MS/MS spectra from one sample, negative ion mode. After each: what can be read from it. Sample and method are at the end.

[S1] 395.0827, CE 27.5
- '57.035' '51' (C3H5O-)
- '69.035' '120' (C4H5O-)
- '85.029' '105' (C4H5O2-)
- '87.009' '999' (C3H3O3-)
- '96.960' '87'
- '98.956' '66'
- '101.024' '64' (C4H5O3-)
- '111.009' '49' (C5H3O3-)
- '113.024' '136' (C5H5O3-)
- '143.035' '46' (C6H7O4-)
- '157.014' '91' (C6H5O5-)
- '161.046' '59' (C6H9O5-)
- '189.040' '500' (C7H9O6-)
Assignment: Tentative composition C14H19O13-. Confidence 0.84.

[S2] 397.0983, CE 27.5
- '85.029' '114' (C4H5O2-)
- '87.009' '35'
- '93.034' '38'
- '111.009' '94' (C5H3O3-)
- '191.056' '999' (C7H11O6-)
Assignment: Precursor ion composition C14H21O13-; no structure assigned.

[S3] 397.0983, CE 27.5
- '59.014' '41' (C2H3O2-)
- '71.014' '53' (C3H3O2-)
- '85.029' '133' (C4H5O2-)
- '87.009' '59' (C3H3O3-)
- '93.035' '33'
- '99.009' '44' (C4H3O3-)
- '112.988' '116' (C4HO4-)
- '142.999' '65' (C5H3O5-)
- '159.030' '81' (C6H7O5-)
- '173.009' '82' (C6H5O6-)
- '191.056' '999' (C7H11O6-)
Assignment: Level 4: C14H21O13-.

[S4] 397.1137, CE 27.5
- '59.014' '707' (C2H3O2-)
- '71.014' '314' (C3H3O2-)
- '85.029' '99' (C4H5O2-)
- '89.024' '169' (C3H5O3-)
- '96.960' '234'
- '101.024' '121' (C4H5O3-)
- '109.029' '116' (C6H5O2-)
- '113.025' '95' (C5H5O3-)
- '115.003' '122' (C4H3O4-)
- '129.071' '348' (C10H9-)
- '145.066' '410' (C10H9O-)
- '147.045' '85' (C9H7O2-)
- '149.061' '743' (C9H9O2-)
- '161.025' '177' (C9H5O3-)
- '173.061' '999' (C11H9O2-)
- '175.040' '142' (C10H7O3-)
- '177.019' '110' (C9H5O4-)
- '189.056' '88' (C11H9O3-)
- '191.036' '114'
- '191.055' '102' (C7H11O6-)
- '193.050' '95' (C10H9O4-)
- '217.050' '101' (C12H9O4-)
- '219.030' '166' (C11H7O5-)
- '233.045' '110' (C12H9O5-)
- '237.040' '230' (C11H9O6-)
- '277.036' '83' (C13H9O7-)
- '337.057' '310' (C15H13O9- (C3H8O lost))
- '397.114' '584' (C18H21O10- (precursor))
Assignment: Ion C18H21O10-, likely [M-H]- of C18H22O10; structure open. Confidence 0.81.
Candidates for C18H22O10 [M-H]-, with the chance of each: 14% C=CC1C2=CCOC(=O)C2=COC1OC1OC(CO)C(O)C(OC(C)=O)C1O | 86% something else

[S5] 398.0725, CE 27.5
- '61.988' '820'
- '64.019' '101' (C4H2N-)
- '85.029' '84' (C4H5O2-)
- '93.034' '142' (C6H5O-)
- '107.014' '51'
- '111.045' '50' (C6H7O2-)
- '127.040' '37'
- '133.029' '66' (C8H5O2-)
- '134.037' '37'
- '135.045' '999' (C8H7O2-)
- '137.024' '82' (C7H5O3-)
- '161.024' '250' (C9H5O3-)
- '179.035' '699' (C9H7O4-)
- '191.056' '499' (C7H11O6-)
- '206.009' '239'
- '335.077' '529'
- '398.072' '79' (C16H16NO11- (precursor))
Assignment: Composition C16H16NO11-; not identified further. Confidence 0.96.

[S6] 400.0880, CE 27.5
- '61.988' '889'
- '67.019' '46' (C4H3O-)
- '85.029' '79' (C4H5O2-)
- '87.009' '70' (C3H3O3-)
- '93.034' '270' (C6H5O-)
- '109.030' '39'
- '111.045' '41' (C6H7O2-)
- '119.050' '110' (C8H7O-)
- '153.019' '33'
- '163.040' '90' (C9H7O3-)
- '173.045' '177' (C7H9O5-)
- '191.056' '999' (C7H11O6-)
- '337.093' '182'
Assignment: Tentative composition C16H18NO11-. Confidence 0.73.

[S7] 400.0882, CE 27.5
- '61.988' '55'
- '85.029' '79' (C4H5O2-)
- '93.034' '54' (C6H5O-)
- '191.056' '999' (C7H11O6-)
- '337.093' '115'
Assignment: Tentative composition C16H18NO11-. Confidence 0.73.

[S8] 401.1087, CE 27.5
- '59.014' '428' (C2H3O2-)
- '71.014' '383' (C3H3O2-)
- '72.993' '62' (C2HO3-)
- '75.009' '295' (C2H3O3-)
- '78.959' '44'
- '85.029' '492' (C4H5O2-)
- '87.009' '198' (C3H3O3-)
- '89.024' '207' (C3H5O3-)
- '93.034' '62' (C6H5O-)
- '95.014' '44' (C5H3O2-)
- '96.969' '51'
- '99.009' '144' (C4H3O3-)
- '107.050' '163' (C7H7O-)
- '108.022' '148' (C6H4O2-•)
- '109.029' '161' (C6H5O2-)
- '113.025' '326' (C5H5O3-)
- '117.019' '46' (C4H5O4-)
- '121.030' '50' (C7H5O2-)
- '133.029' '81' (C8H5O2-)
- '151.040' '280' (C8H7O3-)
- '152.011' '54' (C7H4O4-•)
- '153.019' '195' (C7H5O4-)
- '177.019' '45' (C9H5O4-)
- '191.056' '313' (C7H11O6-)
- '249.062' '264' (C9H13O8-)
- '267.072' '451' (C9H15O9-)
- '341.110' '59'
- '401.108' '999' (C17H21O11- (precursor))
Assignment: Composition C17H21O11-; not identified further. Confidence 1.00.

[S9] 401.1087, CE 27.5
- '85.029' '142' (C4H5O2-)
- '87.009' '409' (C3H3O3-)
- '93.034' '147' (C6H5O-)
- '96.960' '62'
- '150.032' '74'
- '161.024' '81' (C9H5O3-)
- '163.040' '151' (C9H7O3-)
- '164.048' '88'
- '165.055' '76' (C9H9O3-)
- '166.027' '60'
- '173.045' '70' (C7H9O5-)
- '176.048' '92'
- '178.064' '139' (C10H10O3-•)
- '179.034' '92' (C9H7O4-)
- '179.071' '219' (C10H11O3-)
- '191.035' '146' (C10H7O4-)
- '191.056' '999' (C7H11O6-)
- '193.050' '57' (C10H9O4-)
- '194.058' '68'
- '205.050' '84' (C11H9O4-)
- '206.059' '62'
- '209.082' '61' (C11H13O4-)
- '262.048' '77'
- '265.071' '344' (C13H13O6-)
- '277.071' '222' (C14H13O6-)
- '295.082' '377' (C14H15O7-)
- '355.105' '108'
- '401.109' '551' (C17H21O11- (precursor))
Assignment: Composition C17H21O11-; not identified further. Confidence 0.98.

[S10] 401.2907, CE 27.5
- '59.014' '999' (C2H3O2-)
- '121.029' '78' (C7H5O2-)
- '191.056' '46' (C7H11O6-)
- '341.269' '43' (C20H37O4- (C2H4O2 lost))
Assignment: Composition C22H41O6-; not identified further. Confidence 0.91.

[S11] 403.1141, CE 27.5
- '59.014' '863' (C2H3O2-)
- '71.014' '293' (C3H3O2-)
- '75.009' '284' (C2H3O3-)
- '85.030' '186' (C4H5O2-)
- '89.024' '186' (C3H5O3-)
- '101.024' '161' (C4H5O3-)
- '113.024' '77' (C5H5O3-)
- '132.045' '78' (C8H6NO-)
- '135.045' '264' (C8H7O2-)
- '160.041' '141' (C9H6NO2-)
- '176.035' '190' (C9H6NO3-)
- '181.124' '82'
- '187.077' '277' (C12H11O2-)
- '190.051' '146' (C10H8NO3-)
- '191.056' '530' (C7H11O6-)
- '196.044' '77'
- '223.133' '203'
- '239.119' '228' (C15H15N2O-)
- '241.099' '176'
- '253.061' '189' (C14H9N2O3-)
- '268.086' '173' (C15H12N2O3-•)
- '281.092' '163' (C16H13N2O3-)
- '283.109' '559' (C16H15N2O3-)
- '294.064' '74'
- '309.088' '257' (C17H13N2O4- (C2H6O4 lost))
- '327.098' '495' (C17H15N2O5- (C2H4O3 lost))
- '371.087' '390'
- '403.114' '999' (C19H19N2O8- (precursor))
Assignment: Tentative composition C19H19N2O8-. Confidence 0.63.

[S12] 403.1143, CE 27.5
- '59.014' '232' (C2H3O2-)
- '122.061' '138' (C7H8NO-)
- '132.045' '333' (C8H6NO-)
- '158.025' '146'
- '160.040' '138' (C9H6NO2-)
- '176.036' '150' (C9H6NO3-)
- '190.051' '243' (C10H8NO3-)
- '191.057' '79'
- '211.124' '69' (C14H15N2-)
- '212.109' '67' (C14H14NO-)
- '215.119' '84' (C13H15N2O-)
- '223.088' '82' (C14H11N2O-)
- '224.095' '254' (C14H12N2O-•)
- '227.082' '74' (C13H11N2O2-)
- '239.119' '397' (C15H15N2O-)
- '240.106' '116'
- '241.098' '176' (C14H13N2O2-)
- '253.062' '357' (C14H9N2O3-)
- '255.114' '93' (C15H15N2O2-)
- '265.099' '70'
- '267.077' '93' (C15H11N2O3-)
- '268.085' '145' (C15H12N2O3-•)
- '281.092' '142'
- '283.109' '869' (C16H15N2O3-)
- '309.088' '274' (C17H13N2O4- (C2H6O4 lost))
- '327.099' '728' (C17H15N2O5- (C2H4O3 lost))
- '371.088' '999' (C18H15N2O7- (CH4O lost))
- '403.115' '496' (C19H19N2O8- (precursor))
Assignment: Ion C19H19N2O8-, likely [M-H]- of C19H20N2O8; structure open. Confidence 0.92.

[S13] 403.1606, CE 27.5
- '59.014' '999' (C2H3O2-)
- '71.014' '437' (C3H3O2-)
- '85.029' '94' (C4H5O2-)
- '89.024' '481' (C3H5O3-)
- '99.045' '88' (C5H7O2-)
- '101.024' '219' (C4H5O3-)
- '113.024' '138' (C5H5O3-)
- '119.035' '171' (C4H7O4-)
- '124.053' '43'
- '135.118' '38'
- '179.056' '59' (C6H11O6-)
- '179.108' '400' (C11H15O2-)
- '223.097' '770' (C12H15O4-)
- '403.160' '103' (C18H27O10- (precursor))
Assignment: Composition C18H27O10-; not identified further. Confidence 1.00.

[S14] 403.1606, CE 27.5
- '59.014' '819' (C2H3O2-)
- '71.014' '220' (C3H3O2-)
- '73.030' '52' (C3H5O2-)
- '78.959' '121'
- '85.030' '161' (C4H5O2-)
- '87.008' '27'
- '89.025' '82' (C3H5O3-)
- '96.960' '285'
- '101.024' '153' (C4H5O3-)
- '111.009' '25'
- '113.024' '35' (C5H5O3-)
- '134.046' '29'
- '145.066' '30'
- '150.069' '96' (C9H10O2-•)
- '151.076' '92' (C9H11O2-)
- '158.925' '29'
- '161.046' '33' (C6H9O5-)
- '162.068' '182' (C10H10O2-•)
- '163.077' '195' (C10H11O2-)
- '180.079' '482' (C10H12O3-•)
- '181.087' '470' (C10H13O3-)
- '191.056' '91' (C7H11O6-)
- '403.161' '999' (C18H27O10- (precursor))
Assignment: Composition C18H27O10-; not identified further. Confidence 0.95.

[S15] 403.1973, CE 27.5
- '59.014' '999' (C2H3O2-)
- '71.014' '418' (C3H3O2-)
- '71.050' '93' (C4H7O-)
- '85.029' '101' (C4H5O2-)
- '89.024' '491' (C3H5O3-)
- '95.014' '43' (C5H3O2-)
- '99.045' '87' (C5H7O2-)
- '101.024' '193' (C4H5O3-)
- '113.024' '149' (C5H5O3-)
- '119.035' '184' (C4H7O4-)
- '179.056' '70'
- '223.134' '551' (C13H19O3-)
Assignment: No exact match. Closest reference: 12:4+3O fatty acyl hexoside, O=C(O)CC1CCC(=O)C1CC=CCCOC1OC(CO)C(O)C(O)C1O ([M-H]- 387.1661), shifted by +16.0313 (+CH4). 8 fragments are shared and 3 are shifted. That gives C19H32O9 ([M-H]-). The formula is firmer than the structure.

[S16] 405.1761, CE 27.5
- '59.014' '877' (C2H3O2-)
- '71.014' '33'
- '165.092' '48' (C10H13O2-)
- '183.102' '999' (C10H15O3-)
Assignment: Composition C18H29O10-; not identified further. Confidence 0.99.

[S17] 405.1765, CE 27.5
- '59.014' '798' (C2H3O2-)
- '71.014' '269' (C3H3O2-)
- '73.029' '57' (C3H5O2-)
- '85.029' '87' (C4H5O2-)
- '89.024' '296' (C3H5O3-)
- '95.014' '34' (C5H3O2-)
- '101.024' '118' (C4H5O3-)
- '113.024' '93' (C5H5O3-)
- '119.035' '66' (C4H7O4-)
- '163.113' '77' (C11H15O-)
- '181.123' '469' (C11H17O2-)
- '225.113' '999' (C12H17O4-)
- '405.176' '584' (C18H29O10- (precursor))
Assignment: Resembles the [M-H]- spectrum of 12:4+3O fatty acyl hexoside (O=C(O)CC1CCC(=O)C1CC=CCCOC1OC(CO)C(O)C(O)C1O, m/z 387.1661); the precursor differs by +H2O. (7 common, 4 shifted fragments) That gives C18H29O10-. Most simply water added: a hydrated form, or a less dehydrated ion of the same compound, position undetermined. The formula is firmer than the structure.

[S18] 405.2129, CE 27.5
- '55.019' '36'
- '59.014' '999' (C2H3O2-)
- '71.014' '200' (C3H3O2-)
- '73.029' '50' (C3H5O2-)
- '85.029' '78' (C4H5O2-)
- '89.024' '121' (C3H5O3-)
- '93.034' '42' (C6H5O-)
- '101.024' '113' (C4H5O3-)
- '113.025' '77' (C5H5O3-)
- '119.035' '37'
- '155.144' '67' (C10H19O-)
- '167.035' '57' (C8H7O4-)
- '181.159' '44' (C12H21O-)
- '191.056' '50' (C7H11O6-)
- '199.134' '113' (C11H19O3-)
- '315.088' '77'
- '345.192' '56' (C17H29O7- (C2H4O2 lost))
- '405.213' '667' (C19H33O9- (precursor))
Assignment: Ion C19H33O9-, likely [M-H]- of C19H34O9; structure open. Confidence 0.91.

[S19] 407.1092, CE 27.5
- '59.014' '464' (C2H3O2-)
- '71.014' '97' (C3H3O2-)
- '82.030' '138' (C4H4NO-)
- '85.029' '118' (C4H5O2-)
- '93.034' '96' (C6H5O-)
- '113.024' '84' (C5H5O3-)
- '152.011' '108' (C7H4O4-•)
- '191.056' '374' (C7H11O6-)
- '216.053' '85'
- '217.061' '169' (C11H9N2O3-)
- '229.061' '108' (C12H9N2O3-)
- '231.077' '220' (C12H11N2O3-)
- '243.041' '346' (C12H7N2O4-)
- '244.049' '221' (C12H8N2O4-•)
- '244.098' '185' (C14H14NO3-)
- '256.049' '79'
- '257.057' '293' (C13H9N2O4-)
- '258.065' '98'
- '259.072' '557' (C13H11N2O4-)
- '259.108' '80' (C14H15N2O3-)
- '271.072' '281' (C14H11N2O4-)
- '287.103' '898' (C15H15N2O4-)
- '288.087' '83' (C15H14NO5-)
- '291.098' '163' (C14H15N2O5-)
- '313.083' '999' (C16H13N2O5- (C2H6O4 lost))
- '331.093' '470' (C16H15N2O6- (C2H4O3 lost))
- '375.082' '224' (C17H15N2O8- (CH4O lost))
- '407.110' '623' (C18H19N2O9- (precursor))
Assignment: Ion C18H19N2O9-, likely [M-H]- of C18H20N2O9; structure open. Confidence 0.92.

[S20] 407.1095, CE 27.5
- '59.014' '999' (C2H3O2-)
- '71.014' '186' (C3H3O2-)
- '82.030' '104' (C4H4NO-)
- '85.029' '96' (C4H5O2-)
- '89.024' '230' (C3H5O3-)
- '101.024' '106' (C4H5O3-)
- '113.025' '97' (C5H5O3-)
- '152.012' '91'
- '191.056' '206' (C7H11O6-)
- '216.053' '78'
- '217.061' '119' (C11H9N2O3-)
- '229.059' '117' (C9H11NO6-•)
- '231.078' '137' (C12H11N2O3-)
- '243.042' '183' (C12H7N2O4-)
- '244.048' '149' (C12H8N2O4-•)
- '244.099' '130'
- '245.092' '82' (C13H13N2O3-)
- '257.057' '206' (C13H9N2O4-)
- '258.064' '78'
- '259.072' '451' (C13H11N2O4-)
- '271.072' '238' (C14H11N2O4-)
- '287.104' '702' (C15H15N2O4-)
- '291.099' '142' (C14H15N2O5-)
- '313.083' '853' (C16H13N2O5- (C2H6O4 lost))
- '331.094' '306' (C16H15N2O6- (C2H4O3 lost))
- '345.109' '82' (C17H17N2O6- (CH2O3 lost))
- '375.083' '133' (C17H15N2O8- (CH4O lost))
- '407.109' '412' (C18H19N2O9- (precursor))
Assignment: Ion C18H19N2O9-, likely [M-H]- of C18H20N2O9; structure open. Confidence 0.92.

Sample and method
Source given for the study: Nerium oleander
MS platform: Q Exactive
Title: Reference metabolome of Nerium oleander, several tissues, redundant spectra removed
